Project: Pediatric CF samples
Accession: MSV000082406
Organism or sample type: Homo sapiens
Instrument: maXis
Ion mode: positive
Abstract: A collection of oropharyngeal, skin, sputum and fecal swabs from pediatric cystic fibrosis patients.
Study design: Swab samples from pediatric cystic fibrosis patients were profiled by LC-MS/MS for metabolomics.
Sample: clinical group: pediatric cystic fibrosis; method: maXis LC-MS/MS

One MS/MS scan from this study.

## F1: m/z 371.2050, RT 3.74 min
105.0379 101
107.0844 144 C8H11+
109.0323 67
121.1012 102 C9H13+
122.0711 106
123.0422 69
130.0796 66
133.1014 999 C10H13+
134.1058 86
135.0802 168 C9H11O+
137.0959 792 C9H13O+
149.0576 104
149.1333 185
164.1463 63
166.0777 60
174.1318 60
191.1404 153
215.0175 142 C8H7O7+
218.0867 75
233.0470 73
253.9837 63
369.2512 61

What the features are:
F1 (371.2050): Composition C19H31O7+; not identified further.
